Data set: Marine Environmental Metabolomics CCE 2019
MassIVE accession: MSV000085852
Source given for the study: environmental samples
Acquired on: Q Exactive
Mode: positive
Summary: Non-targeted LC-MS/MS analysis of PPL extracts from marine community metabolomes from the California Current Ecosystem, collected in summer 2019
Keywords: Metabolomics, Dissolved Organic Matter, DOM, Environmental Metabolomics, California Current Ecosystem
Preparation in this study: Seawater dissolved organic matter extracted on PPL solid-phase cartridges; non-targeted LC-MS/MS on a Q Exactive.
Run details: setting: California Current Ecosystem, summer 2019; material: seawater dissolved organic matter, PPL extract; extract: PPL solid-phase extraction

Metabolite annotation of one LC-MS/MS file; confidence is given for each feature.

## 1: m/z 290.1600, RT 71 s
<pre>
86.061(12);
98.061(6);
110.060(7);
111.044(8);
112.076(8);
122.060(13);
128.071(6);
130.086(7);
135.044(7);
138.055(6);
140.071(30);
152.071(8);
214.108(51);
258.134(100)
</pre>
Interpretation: Composition C13H24NO6+; not identified further. Confidence 0.99.
Peak formulas, by exact mass: 86.061 = C4H8NO+; 98.061 = C5H8NO+ (C8H16O5 lost); 110.060 = C6H8NO+ (C7H16O5 lost); 111.044 = C6H7O2+ (C7H17NO4 lost); 112.076 = C6H10NO+ (C7H14O5 lost); 122.060 = C7H8NO+ (C6H16O5 lost); 128.071 = C6H10NO2+ (C7H14O4 lost); 130.086 = C6H12NO2+ (C7H12O4 lost); 135.044 = C8H7O2+ (C5H17NO4 lost); 138.055 = C7H8NO2+ (C6H16O4 lost); 140.071 = C7H10NO2+ (C6H14O4 lost); 152.071 = C8H10NO2+ (C5H14O4 lost); 214.108 = C10H16NO4+ (C3H8O2 lost); 258.134 = C12H20NO5+ (CH4O lost)

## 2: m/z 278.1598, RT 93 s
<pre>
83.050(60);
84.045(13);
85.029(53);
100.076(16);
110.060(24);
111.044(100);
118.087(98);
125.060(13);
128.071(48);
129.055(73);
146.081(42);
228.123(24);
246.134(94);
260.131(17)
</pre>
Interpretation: C12H24NO6+; most likely C12H23NO6 as [M+H]+. No structure assigned. Confidence 0.95.
Peak formulas, by exact mass: 83.050 = C5H7O+ (C7H17NO5 lost); 84.045 = C4H6NO+ (C8H18O5 lost); 85.029 = C4H5O2+ (C8H19NO4 lost); 100.076 = C5H10NO+ (C7H14O5 lost); 110.060 = C6H8NO+ (C6H16O5 lost); 111.044 = C6H7O2+ (C6H17NO4 lost); 118.087 = C5H12NO2+ (C7H12O4 lost); 125.060 = C7H9O2+ (C5H15NO4 lost); 128.071 = C6H10NO2+ (C6H14O4 lost); 129.055 = C6H9O3+ (C6H15NO3 lost); 146.081 = C6H12NO3+ (C6H12O3 lost); 228.123 = C11H18NO4+ (CH6O2 lost); 246.134 = C11H20NO5+ (CH4O lost)

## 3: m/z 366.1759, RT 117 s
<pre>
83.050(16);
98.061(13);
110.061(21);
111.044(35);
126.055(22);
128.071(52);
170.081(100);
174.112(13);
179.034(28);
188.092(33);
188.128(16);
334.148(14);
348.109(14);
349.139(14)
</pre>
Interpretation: C15H28NO9+; most likely C15H27NO9 as [M+H]+. No structure assigned. Confidence 0.96.
Peak formulas, by exact mass: 83.050 = C5H7O+; 98.061 = C5H8NO+; 110.061 = C6H8NO+; 111.044 = C6H7O2+; 126.055 = C6H8NO2+; 128.071 = C6H10NO2+; 170.081 = C8H12NO3+ (C7H16O6 lost); 174.112 = C8H16NO3+ (C7H12O6 lost); 179.034 = C9H7O4+ (C6H21NO5 lost); 188.092 = C8H14NO4+ (C7H14O5 lost); 188.128 = C9H18NO3+ (C6H10O6 lost)

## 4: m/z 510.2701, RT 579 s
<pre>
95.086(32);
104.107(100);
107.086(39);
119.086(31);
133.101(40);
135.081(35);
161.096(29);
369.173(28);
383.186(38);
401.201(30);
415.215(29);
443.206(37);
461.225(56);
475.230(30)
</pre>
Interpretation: Composition C26H40NO9+; not identified further. Confidence 1.00.
Peak formulas, by exact mass: 95.086 = C7H11+; 107.086 = C8H11+; 119.086 = C9H11+; 133.101 = C10H13+; 135.081 = C9H11O+; 161.096 = C11H13O+; 383.186 = C23H27O5+ (C3H13NO4 lost)

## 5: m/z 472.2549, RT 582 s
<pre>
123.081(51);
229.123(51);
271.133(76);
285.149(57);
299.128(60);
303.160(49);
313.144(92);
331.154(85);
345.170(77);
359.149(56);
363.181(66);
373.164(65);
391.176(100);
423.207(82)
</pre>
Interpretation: C23H38NO9+; most likely C23H34O9 as [M+NH4]+. No structure assigned. Confidence 0.93.
Peak formulas, by exact mass: 123.081 = C8H11O+; 229.123 = C15H17O2+; 345.170 = C20H25O5+ (C3H13NO4 lost); 359.149 = C20H23O6+ (C3H15NO3 lost); 363.181 = C20H27O6+ (C3H11NO3 lost); 391.176 = C21H27O7+ (C2H11NO2 lost)

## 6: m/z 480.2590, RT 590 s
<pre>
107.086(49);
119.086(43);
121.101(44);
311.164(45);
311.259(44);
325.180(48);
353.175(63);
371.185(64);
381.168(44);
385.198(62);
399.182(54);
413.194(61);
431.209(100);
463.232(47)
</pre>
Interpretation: C25H38NO8+; most likely C25H34O8 as [M+NH4]+. No structure assigned. Confidence 0.96.
Peak formulas, by exact mass: 107.086 = C8H11+; 119.086 = C9H11+; 121.101 = C9H13+; 311.259 = C19H35O3+ (C6H3NO5 lost); 353.175 = C22H25O4+ (C3H13NO4 lost); 399.182 = C23H27O6+ (C2H11NO2 lost); 431.209 = C24H31O7+ (CH7NO lost)

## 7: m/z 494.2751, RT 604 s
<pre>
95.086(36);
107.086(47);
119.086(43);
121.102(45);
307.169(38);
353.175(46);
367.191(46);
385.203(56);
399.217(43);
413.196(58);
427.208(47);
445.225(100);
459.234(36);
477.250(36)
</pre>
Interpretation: C26H40NO8+; most likely C26H36O8 as [M+NH4]+. No structure assigned. Confidence 0.94.
Peak formulas, by exact mass: 95.086 = C7H11+; 107.086 = C8H11+; 119.086 = C9H11+; 121.102 = C9H13+; 367.191 = C23H27O4+ (C3H13NO4 lost); 385.203 = C23H29O5+ (C3H11NO3 lost); 399.217 = C24H31O5+ (C2H9NO3 lost); 413.196 = C24H29O6+ (C2H11NO2 lost); 445.225 = C25H33O7+ (CH7NO lost); 477.250 = C26H37O8+ (NH3 lost)

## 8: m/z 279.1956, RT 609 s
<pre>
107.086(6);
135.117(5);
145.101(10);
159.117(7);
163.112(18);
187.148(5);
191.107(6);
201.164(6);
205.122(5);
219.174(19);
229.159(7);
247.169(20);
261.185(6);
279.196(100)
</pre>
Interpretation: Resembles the [M+H]+ spectrum of Methyl jasmonate (CCC=CCC1C(=O)CCC1CC(=O)OC, m/z 225.1485); the precursor differs by +C4H6. Formula C17H26O3, [M+H]+. The formula is firmer than the structure.
Peak formulas, by exact mass: 107.086 = C8H11+ (C9H16O3 lost); 135.117 = C10H15+ (C7H12O3 lost); 145.101 = C11H13+ (C6H14O3 lost); 159.117 = C12H15+ (C5H12O3 lost); 163.112 = C11H15O+ (C6H12O2 lost); 187.148 = C14H19+ (C3H8O3 lost); 191.107 = C12H15O2+ (C5H12O lost); 201.164 = C15H21+ (C2H6O3 lost); 205.122 = C13H17O2+ (C4H10O lost); 219.174 = C15H23O+ (C2H4O2 lost); 229.159 = C16H21O+ (CH6O2 lost); 247.169 = C16H23O2+ (CH4O lost); 261.185 = C17H25O2+ (H2O lost); 279.196 = precursor

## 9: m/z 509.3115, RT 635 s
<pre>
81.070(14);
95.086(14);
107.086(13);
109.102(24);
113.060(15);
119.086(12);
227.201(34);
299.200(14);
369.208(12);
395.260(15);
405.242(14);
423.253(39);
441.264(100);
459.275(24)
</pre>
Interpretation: C28H45O8+; most likely C28H44O8 as [M+H]+. No structure assigned. Confidence 0.93.
Peak formulas, by exact mass: 81.070 = C6H9+; 95.086 = C7H11+; 107.086 = C8H11+; 109.102 = C8H13+; 113.060 = C6H9O2+; 119.086 = C9H11+; 227.201 = C14H27O2+; 395.260 = C26H35O3+ (C2H10O5 lost); 423.253 = C27H35O4+ (CH10O4 lost); 441.264 = C27H37O5+ (CH8O3 lost); 459.275 = C27H39O6+ (CH6O2 lost)

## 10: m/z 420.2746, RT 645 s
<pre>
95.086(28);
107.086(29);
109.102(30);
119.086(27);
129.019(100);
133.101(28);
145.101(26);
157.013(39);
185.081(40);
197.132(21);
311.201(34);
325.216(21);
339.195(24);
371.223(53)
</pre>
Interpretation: C24H38NO5+; most likely C24H34O5 as [M+NH4]+. No structure assigned. Confidence 0.97.
Peak formulas, by exact mass: 95.086 = C7H11+; 107.086 = C8H11+; 109.102 = C8H13+; 119.086 = C9H11+; 129.019 = C5H5O4+; 133.101 = C10H13+; 145.101 = C11H13+; 157.013 = C6H5O5+; 185.081 = C9H13O4+; 311.201 = C21H27O2+ (C3H11NO3 lost); 325.216 = C22H29O2+ (C2H9NO3 lost); 371.223 = C23H31O4+ (CH7NO lost)

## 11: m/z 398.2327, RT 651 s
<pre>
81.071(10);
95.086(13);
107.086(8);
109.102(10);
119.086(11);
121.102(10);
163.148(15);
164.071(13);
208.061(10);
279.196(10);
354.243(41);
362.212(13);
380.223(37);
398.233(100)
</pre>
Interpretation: Composition C24H32NO4+; not identified further. Confidence 0.99.
Peak formulas, by exact mass: 81.071 = C6H9+; 95.086 = C7H11+; 107.086 = C8H11+; 109.102 = C8H13+; 119.086 = C9H11+; 121.102 = C9H13+; 163.148 = C12H19+; 164.071 = C9H10NO2+; 208.061 = C10H10NO4+ (C14H22 lost); 279.196 = C17H27O3+ (C7H5NO lost); 354.243 = C23H32NO2+ (CO2 lost); 362.212 = C24H28NO2+ (2 H2O lost); 380.223 = C24H30NO3+ (H2O lost); 398.233 = precursor

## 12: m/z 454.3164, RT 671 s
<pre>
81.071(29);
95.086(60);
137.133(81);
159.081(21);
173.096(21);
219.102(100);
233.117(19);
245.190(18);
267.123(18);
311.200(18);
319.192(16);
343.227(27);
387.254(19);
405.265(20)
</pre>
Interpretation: C25H44NO6+; most likely C25H40O6 as [M+NH4]+. No structure assigned. Confidence 0.97.
Peak formulas, by exact mass: 81.071 = C6H9+; 95.086 = C7H11+; 137.133 = C10H17+; 159.081 = C11H11O+; 173.096 = C12H13O+; 219.102 = C13H15O3+; 233.117 = C14H17O3+; 245.190 = C17H25O+; 387.254 = C24H35O4+ (CH9NO2 lost); 405.265 = C24H37O5+ (CH7NO lost)
